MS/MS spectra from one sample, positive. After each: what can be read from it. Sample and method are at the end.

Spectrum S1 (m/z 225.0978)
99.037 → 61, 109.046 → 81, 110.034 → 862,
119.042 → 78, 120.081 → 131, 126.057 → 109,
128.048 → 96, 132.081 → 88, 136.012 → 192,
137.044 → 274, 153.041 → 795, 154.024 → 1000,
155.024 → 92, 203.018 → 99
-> Ion C9H13N4O3+, likely [M+H]+ of C9H12N4O3; structure open. (p = 0.91). Observed at 38 s.
Annotated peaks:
  110.034 = C4H4N3O+ (C5H9NO2 lost)
  120.081 = C8H10N+ (CH3N3O3 lost)
  153.041 = C5H5N4O2+ (C4H8O lost)
  154.024 = C5H4N3O3+ (C4H9N lost)

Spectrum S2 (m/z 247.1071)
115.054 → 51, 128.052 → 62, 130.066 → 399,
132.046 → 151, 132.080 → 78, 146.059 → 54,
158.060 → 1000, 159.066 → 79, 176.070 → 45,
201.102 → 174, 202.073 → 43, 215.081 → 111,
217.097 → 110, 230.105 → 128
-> Ion C13H15N2O3+, likely [M+H]+ of C13H14N2O3; structure open. (p = 0.81). Observed at 54 s.
Annotated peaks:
  115.054 = C9H7+ (C4H8N2O3 lost)
  130.066 = C9H8N+ (C4H7NO3 lost)
  132.080 = C9H10N+ (C4H5NO3 lost)
  158.060 = C10H8NO+ (C3H7NO2 lost)
  176.070 = C10H10NO2+ (C3H5NO lost)
  201.102 = C12H13N2O+ (CH2O2 lost)
  215.081 = C12H11N2O2+ (CH4O lost)
  217.097 = C12H13N2O2+ (CH2O lost)
  230.105 = C13H14N2O2+•

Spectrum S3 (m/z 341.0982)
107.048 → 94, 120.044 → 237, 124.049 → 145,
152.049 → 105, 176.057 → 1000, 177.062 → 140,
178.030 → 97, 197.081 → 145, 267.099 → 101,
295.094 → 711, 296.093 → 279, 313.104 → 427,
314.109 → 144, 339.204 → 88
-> Ion C15H13N6O4+, likely [M+H]+ of C15H12N6O4; structure open. (p = 0.91). Observed at 125 s.
Ranked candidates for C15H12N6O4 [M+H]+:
  Nc1nc2ncc(CN(C=O)c3ccc(C(=O)O)cc3)nc2c(=O)[nH]1 (0.40)
  Nc1nc2ncc(CNc3ccc(C(=O)C(=O)O)cc3)nc2c(=O)[nH]1 (0.17)
  other (0.43)
Annotated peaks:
  107.048 = C7H7O+
  120.044 = C7H6NO+
  152.049 = C11H6N+ (C4H7N5O4 lost)
  176.057 = C7H6N5O+ (C8H7NO3 lost)
  267.099 = C13H11N6O+ (C2H2O3 lost)
  295.094 = C14H11N6O2+ (CH2O2 lost)
  313.104 = C14H13N6O3+ (CO lost)

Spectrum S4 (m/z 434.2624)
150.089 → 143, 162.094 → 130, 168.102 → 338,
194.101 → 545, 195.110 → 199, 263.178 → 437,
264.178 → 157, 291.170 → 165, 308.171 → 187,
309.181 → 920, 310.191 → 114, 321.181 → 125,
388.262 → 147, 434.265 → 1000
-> Ion formula C23H36N3O5+; adduct and structure open. (p = 0.94). Observed at 236 s.
Annotated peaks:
  168.102 = C9H14NO2+
  194.101 = C7H16NO5+
  291.170 = C16H23N2O3+ (C7H13NO2 lost)
  309.181 = C16H25N2O4+ (C7H11NO lost)
  310.191 = C21H26O2+•
  321.181 = C17H25N2O4+ (C6H11NO lost)
  434.265 = precursor

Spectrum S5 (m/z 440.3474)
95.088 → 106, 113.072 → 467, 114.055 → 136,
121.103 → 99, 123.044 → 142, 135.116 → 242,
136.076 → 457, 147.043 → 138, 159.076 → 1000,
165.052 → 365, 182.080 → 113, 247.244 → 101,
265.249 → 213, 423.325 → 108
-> Ion C24H46N3O4+, likely [M+H]+ of C24H45N3O4; structure open. Class: Carboxylic acids and derivatives. (p = 0.93). Observed at 418 s.
Annotated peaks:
  113.072 = C5H9N2O+
  114.055 = C5H8NO2+
  123.044 = C7H7O2+
  136.076 = C8H10NO+
  147.043 = C9H7O2+
  159.076 = C6H11N2O3+

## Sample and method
Sample origin: Mus musculus
Acquired on: impact
Method: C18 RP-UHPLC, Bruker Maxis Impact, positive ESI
Health: healthy
Material: caecum tissue
Extract: methanol-water (1:1)
Study: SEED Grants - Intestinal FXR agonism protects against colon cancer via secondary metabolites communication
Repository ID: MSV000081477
